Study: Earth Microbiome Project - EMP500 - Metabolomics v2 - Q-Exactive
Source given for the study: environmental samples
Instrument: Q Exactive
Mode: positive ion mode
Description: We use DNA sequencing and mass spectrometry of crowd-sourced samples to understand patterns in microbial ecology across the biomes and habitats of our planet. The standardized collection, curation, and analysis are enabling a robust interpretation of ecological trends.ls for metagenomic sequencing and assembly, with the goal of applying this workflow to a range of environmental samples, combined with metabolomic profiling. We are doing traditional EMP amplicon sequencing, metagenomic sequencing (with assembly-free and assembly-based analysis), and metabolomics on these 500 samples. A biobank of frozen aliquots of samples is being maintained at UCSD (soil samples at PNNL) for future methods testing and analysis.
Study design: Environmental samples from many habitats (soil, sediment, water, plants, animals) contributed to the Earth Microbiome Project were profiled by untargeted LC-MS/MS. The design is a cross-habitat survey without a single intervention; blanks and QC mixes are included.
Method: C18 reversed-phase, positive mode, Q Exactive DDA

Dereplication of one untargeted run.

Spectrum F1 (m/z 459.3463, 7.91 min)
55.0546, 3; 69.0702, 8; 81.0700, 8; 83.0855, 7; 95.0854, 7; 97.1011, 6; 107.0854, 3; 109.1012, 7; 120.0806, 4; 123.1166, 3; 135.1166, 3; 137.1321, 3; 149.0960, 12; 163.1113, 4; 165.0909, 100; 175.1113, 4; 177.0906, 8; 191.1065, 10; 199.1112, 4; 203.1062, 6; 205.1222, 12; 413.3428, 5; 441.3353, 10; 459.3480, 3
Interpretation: Composition C29H47O4+; not identified further. (p = 1.00).
Peak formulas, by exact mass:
- 69.0702 C5H9+
- 81.0700 C6H9+
- 83.0855 C6H11+
- 95.0854 C7H11+
- 97.1011 C7H13+
- 109.1012 C8H13+
- 149.0960 C10H13O+
- 165.0909 C10H13O2+
- 175.1113 C12H15O+
- 177.0906 C11H13O2+
- 191.1065 C12H15O2+
- 199.1112 C14H15O+
- 203.1062 C13H15O2+
- 205.1222 C13H17O2+
- 441.3353 C29H45O3+ (loss of H2O)
- 459.3480 C29H47O4+ precursor

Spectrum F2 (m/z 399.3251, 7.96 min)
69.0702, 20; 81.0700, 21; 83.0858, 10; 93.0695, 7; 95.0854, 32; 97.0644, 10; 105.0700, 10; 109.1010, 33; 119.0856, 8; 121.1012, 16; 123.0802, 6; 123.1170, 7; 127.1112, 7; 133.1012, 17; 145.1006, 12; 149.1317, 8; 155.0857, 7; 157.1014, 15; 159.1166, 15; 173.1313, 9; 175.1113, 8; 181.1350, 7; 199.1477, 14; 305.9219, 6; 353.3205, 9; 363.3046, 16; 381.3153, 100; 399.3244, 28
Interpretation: Composition C27H43O2+; not identified further. (p = 0.99).
Peak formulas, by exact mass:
- 69.0702 C5H9+
- 81.0700 C6H9+
- 83.0858 C6H11+
- 93.0695 C7H9+
- 95.0854 C7H11+
- 97.0644 C6H9O+
- 105.0700 C8H9+
- 109.1010 C8H13+
- 119.0856 C9H11+
- 121.1012 C9H13+
- 123.0802 C8H11O+
- 123.1170 C9H15+
- 127.1112 C8H15O+
- 133.1012 C10H13+
- 145.1006 C11H13+
- 149.1317 C11H17+
- 155.0857 C12H11+
- 157.1014 C12H13+
- 159.1166 C12H15+
- 175.1113 C12H15O+
- 199.1477 C15H19+
- 353.3205 C26H41+ (loss of CH2O2)
- 363.3046 C27H39+ (loss of 2 H2O)
- 381.3153 C27H41O+ (loss of H2O)
- 399.3244 C27H43O2+ precursor

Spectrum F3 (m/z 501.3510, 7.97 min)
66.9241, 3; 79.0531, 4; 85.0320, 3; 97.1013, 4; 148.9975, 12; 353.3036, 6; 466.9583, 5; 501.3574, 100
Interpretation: No annotation.

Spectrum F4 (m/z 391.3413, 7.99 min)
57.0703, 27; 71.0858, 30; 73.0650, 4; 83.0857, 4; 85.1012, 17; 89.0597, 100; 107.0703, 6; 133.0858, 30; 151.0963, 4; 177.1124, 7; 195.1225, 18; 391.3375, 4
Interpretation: Composition C22H47O5+; not identified further. (p = 1.00).
Peak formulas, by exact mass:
- 57.0703 C4H9+
- 71.0858 C5H11+
- 85.1012 C6H13+
- 107.0703 C4H11O3+
- 195.1225 C8H19O5+ (loss of C14H28)
- 391.3375 C22H47O5+ precursor

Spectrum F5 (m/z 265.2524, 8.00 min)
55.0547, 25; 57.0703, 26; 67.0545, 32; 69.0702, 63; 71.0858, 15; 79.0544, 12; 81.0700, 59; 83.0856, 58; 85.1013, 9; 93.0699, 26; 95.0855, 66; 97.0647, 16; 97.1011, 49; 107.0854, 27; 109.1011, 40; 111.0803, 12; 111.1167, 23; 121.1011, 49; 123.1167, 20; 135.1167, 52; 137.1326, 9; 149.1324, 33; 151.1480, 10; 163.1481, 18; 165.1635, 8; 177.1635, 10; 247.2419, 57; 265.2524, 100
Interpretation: Composition C18H33O+; not identified further. Likely class: Fatty Acyls. (p = 1.00).
Peak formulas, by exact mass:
- 55.0547 C4H7+
- 57.0703 C4H9+
- 67.0545 C5H7+ (loss of C13H26O)
- 69.0702 C5H9+ (loss of C13H24O)
- 71.0858 C5H11+ (loss of C13H22O)
- 79.0544 C6H7+ (loss of C12H26O)
- 81.0700 C6H9+ (loss of C12H24O)
- 83.0856 C6H11+ (loss of C12H22O)
- 85.1013 C6H13+ (loss of C12H20O)
- 93.0699 C7H9+ (loss of C11H24O)
- 95.0855 C7H11+ (loss of C11H22O)
- 97.0647 C6H9O+ (loss of C12H24)
- 97.1011 C7H13+ (loss of C11H20O)
- 107.0854 C8H11+ (loss of C10H22O)
- 109.1011 C8H13+ (loss of C10H20O)
- 111.0803 C7H11O+ (loss of C11H22)
- 111.1167 C8H15+ (loss of C10H18O)
- 121.1011 C9H13+ (loss of C9H20O)
- 123.1167 C9H15+ (loss of C9H18O)
- 135.1167 C10H15+ (loss of C8H18O)
- 137.1326 C10H17+ (loss of C8H16O)
- 149.1324 C11H17+ (loss of C7H16O)
- 151.1480 C11H19+ (loss of C7H14O)
- 163.1481 C12H19+ (loss of C6H14O)
- 165.1635 C12H21+ (loss of C6H12O)
- 177.1635 C13H21+ (loss of C5H12O)
- 247.2419 C18H31+ (loss of H2O)
- 265.2524 C18H33O+ precursor

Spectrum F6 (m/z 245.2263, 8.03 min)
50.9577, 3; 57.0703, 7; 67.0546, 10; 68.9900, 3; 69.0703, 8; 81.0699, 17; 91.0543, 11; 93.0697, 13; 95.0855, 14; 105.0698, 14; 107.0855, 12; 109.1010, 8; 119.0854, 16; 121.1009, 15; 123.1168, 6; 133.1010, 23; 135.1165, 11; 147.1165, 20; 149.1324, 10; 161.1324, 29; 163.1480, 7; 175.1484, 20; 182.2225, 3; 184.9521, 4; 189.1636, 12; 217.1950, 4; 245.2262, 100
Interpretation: Composition C18H29+; not identified further. May be an in-source fragment. (p = 1.00).
Peak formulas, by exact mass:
- 57.0703 C4H9+ (loss of C14H20)
- 67.0546 C5H7+ (loss of C13H22)
- 69.0703 C5H9+ (loss of C13H20)
- 81.0699 C6H9+ (loss of C12H20)
- 91.0543 C7H7+ (loss of C11H22)
- 93.0697 C7H9+ (loss of C11H20)
- 95.0855 C7H11+ (loss of C11H18)
- 105.0698 C8H9+ (loss of C10H20)
- 107.0855 C8H11+ (loss of C10H18)
- 109.1010 C8H13+ (loss of C10H16)
- 119.0854 C9H11+ (loss of C9H18)
- 121.1009 C9H13+ (loss of C9H16)
- 123.1168 C9H15+ (loss of C9H14)
- 133.1010 C10H13+ (loss of C8H16)
- 135.1165 C10H15+ (loss of C8H14)
- 147.1165 C11H15+ (loss of C7H14)
- 149.1324 C11H17+ (loss of C7H12)
- 161.1324 C12H17+ (loss of C6H12)
- 163.1480 C12H19+ (loss of C6H10)
- 175.1484 C13H19+ (loss of C5H10)
- 189.1636 C14H21+ (loss of C4H8)
- 217.1950 C16H25+ (loss of C2H4)
- 245.2262 C18H29+ precursor

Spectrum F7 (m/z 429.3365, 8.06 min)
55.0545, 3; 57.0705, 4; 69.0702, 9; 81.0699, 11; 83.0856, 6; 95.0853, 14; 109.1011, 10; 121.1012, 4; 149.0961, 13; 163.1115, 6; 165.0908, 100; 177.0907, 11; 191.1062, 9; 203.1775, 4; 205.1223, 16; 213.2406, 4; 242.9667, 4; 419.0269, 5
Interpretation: Composition C28H45O3+; not identified further. (p = 1.00).
Peak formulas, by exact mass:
- 57.0705 C4H9+
- 69.0702 C5H9+
- 81.0699 C6H9+
- 83.0856 C6H11+
- 95.0853 C7H11+
- 109.1011 C8H13+
- 121.1012 C9H13+
- 149.0961 C10H13O+
- 163.1115 C11H15O+
- 165.0908 C10H13O2+
- 177.0907 C11H13O2+
- 191.1062 C12H15O2+
- 205.1223 C13H17O2+

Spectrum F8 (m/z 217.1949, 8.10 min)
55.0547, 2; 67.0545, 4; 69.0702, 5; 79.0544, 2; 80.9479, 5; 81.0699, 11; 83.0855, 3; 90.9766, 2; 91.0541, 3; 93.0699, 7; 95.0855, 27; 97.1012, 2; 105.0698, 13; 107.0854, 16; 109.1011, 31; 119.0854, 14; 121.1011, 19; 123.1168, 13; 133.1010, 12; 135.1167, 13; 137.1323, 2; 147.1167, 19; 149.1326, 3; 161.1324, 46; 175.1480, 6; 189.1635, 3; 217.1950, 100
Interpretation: Composition C16H25+; not identified further. (p = 1.00).
Peak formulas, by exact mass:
- 67.0545 C5H7+ (loss of C11H18)
- 69.0702 C5H9+ (loss of C11H16)
- 79.0544 C6H7+ (loss of C10H18)
- 81.0699 C6H9+ (loss of C10H16)
- 83.0855 C6H11+ (loss of C10H14)
- 91.0541 C7H7+ (loss of C9H18)
- 93.0699 C7H9+ (loss of C9H16)
- 95.0855 C7H11+ (loss of C9H14)
- 97.1012 C7H13+ (loss of C9H12)
- 105.0698 C8H9+ (loss of C8H16)
- 107.0854 C8H11+ (loss of C8H14)
- 109.1011 C8H13+ (loss of C8H12)
- 119.0854 C9H11+ (loss of C7H14)
- 121.1011 C9H13+ (loss of C7H12)
- 123.1168 C9H15+ (loss of C7H10)
- 133.1010 C10H13+ (loss of C6H12)
- 135.1167 C10H15+ (loss of C6H10)
- 147.1167 C11H15+ (loss of C5H10)
- 149.1326 C11H17+ (loss of C5H8)
- 161.1324 C12H17+ (loss of C4H8)
- 175.1480 C13H19+ (loss of C3H6)
- 189.1635 C14H21+ (loss of C2H4)
- 217.1950 C16H25+ precursor

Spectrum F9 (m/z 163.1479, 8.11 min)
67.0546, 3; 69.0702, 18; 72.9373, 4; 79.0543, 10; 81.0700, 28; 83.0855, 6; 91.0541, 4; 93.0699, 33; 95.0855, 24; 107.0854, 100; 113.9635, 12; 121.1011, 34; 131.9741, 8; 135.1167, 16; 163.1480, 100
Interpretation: Composition C12H19+; not identified further. (p = 0.99).
Peak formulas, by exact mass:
- 69.0702 C5H9+ (loss of C7H10)
- 79.0543 C6H7+ (loss of C6H12)
- 81.0700 C6H9+ (loss of C6H10)
- 83.0855 C6H11+ (loss of C6H8)
- 93.0699 C7H9+ (loss of C5H10)
- 95.0855 C7H11+ (loss of C5H8)
- 107.0854 C8H11+ (loss of C4H8)
- 121.1011 C9H13+ (loss of C3H6)
- 135.1167 C10H15+ (loss of C2H4)
- 163.1480 C12H19+ precursor

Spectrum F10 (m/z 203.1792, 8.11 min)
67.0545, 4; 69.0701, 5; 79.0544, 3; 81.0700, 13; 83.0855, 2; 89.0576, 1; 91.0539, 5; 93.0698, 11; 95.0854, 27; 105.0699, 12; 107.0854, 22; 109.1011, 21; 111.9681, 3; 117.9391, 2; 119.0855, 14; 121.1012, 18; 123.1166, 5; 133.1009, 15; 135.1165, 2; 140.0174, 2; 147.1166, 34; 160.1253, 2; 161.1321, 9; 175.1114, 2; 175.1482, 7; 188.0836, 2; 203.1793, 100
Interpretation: Composition C15H23+; not identified further. (p = 1.00).
Peak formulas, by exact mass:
- 67.0545 C5H7+ (loss of C10H16)
- 69.0701 C5H9+ (loss of C10H14)
- 79.0544 C6H7+ (loss of C9H16)
- 81.0700 C6H9+ (loss of C9H14)
- 83.0855 C6H11+ (loss of C9H12)
- 91.0539 C7H7+ (loss of C8H16)
- 93.0698 C7H9+ (loss of C8H14)
- 95.0854 C7H11+ (loss of C8H12)
- 105.0699 C8H9+ (loss of C7H14)
- 107.0854 C8H11+ (loss of C7H12)
- 109.1011 C8H13+ (loss of C7H10)
- 119.0855 C9H11+ (loss of C6H12)
- 121.1012 C9H13+ (loss of C6H10)
- 123.1166 C9H15+ (loss of C6H8)
- 133.1009 C10H13+ (loss of C5H10)
- 135.1165 C10H15+ (loss of C5H8)
- 147.1166 C11H15+ (loss of C4H8)
- 161.1321 C12H17+ (loss of C3H6)
- 175.1482 C13H19+ (loss of C2H4)
- 203.1793 C15H23+ precursor

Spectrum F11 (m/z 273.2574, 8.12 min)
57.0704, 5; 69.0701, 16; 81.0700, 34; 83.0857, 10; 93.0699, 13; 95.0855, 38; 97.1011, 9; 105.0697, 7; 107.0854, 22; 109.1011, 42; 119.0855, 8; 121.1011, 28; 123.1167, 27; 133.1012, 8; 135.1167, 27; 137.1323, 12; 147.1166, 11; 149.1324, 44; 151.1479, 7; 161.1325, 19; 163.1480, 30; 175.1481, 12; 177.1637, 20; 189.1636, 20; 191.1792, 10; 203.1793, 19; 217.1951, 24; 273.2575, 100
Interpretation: Composition C20H33+; not identified further. (p = 1.00).
Peak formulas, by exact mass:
- 57.0704 C4H9+
- 69.0701 C5H9+
- 81.0700 C6H9+ (loss of C14H24)
- 83.0857 C6H11+ (loss of C14H22)
- 93.0699 C7H9+ (loss of C13H24)
- 95.0855 C7H11+ (loss of C13H22)
- 97.1011 C7H13+ (loss of C13H20)
- 105.0697 C8H9+ (loss of C12H24)
- 107.0854 C8H11+ (loss of C12H22)
- 109.1011 C8H13+ (loss of C12H20)
- 119.0855 C9H11+ (loss of C11H22)
- 121.1011 C9H13+ (loss of C11H20)
- 123.1167 C9H15+ (loss of C11H18)
- 133.1012 C10H13+ (loss of C10H20)
- 135.1167 C10H15+ (loss of C10H18)
- 137.1323 C10H17+ (loss of C10H16)
- 147.1166 C11H15+ (loss of C9H18)
- 149.1324 C11H17+ (loss of C9H16)
- 151.1479 C11H19+ (loss of C9H14)
- 161.1325 C12H17+ (loss of C8H16)
- 163.1480 C12H19+ (loss of C8H14)
- 175.1481 C13H19+ (loss of C7H14)
- 177.1637 C13H21+ (loss of C7H12)
- 189.1636 C14H21+ (loss of C6H12)
- 191.1792 C14H23+ (loss of C6H10)
- 203.1793 C15H23+ (loss of C5H10)
- 217.1951 C16H25+ (loss of C4H8)
- 273.2575 C20H33+ precursor

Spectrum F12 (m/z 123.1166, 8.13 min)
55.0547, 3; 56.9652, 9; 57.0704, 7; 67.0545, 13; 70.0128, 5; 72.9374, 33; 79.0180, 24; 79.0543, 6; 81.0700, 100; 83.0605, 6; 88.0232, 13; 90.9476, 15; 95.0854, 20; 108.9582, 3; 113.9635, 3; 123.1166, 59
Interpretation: Composition C9H15+; not identified further. (p = 0.98).
Peak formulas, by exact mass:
- 57.0704 C4H9+ (loss of C5H6)
- 67.0545 C5H7+ (loss of C4H8)
- 79.0543 C6H7+ (loss of C3H8)
- 81.0700 C6H9+ (loss of C3H6)
- 95.0854 C7H11+ (loss of C2H4)
- 123.1166 C9H15+ precursor
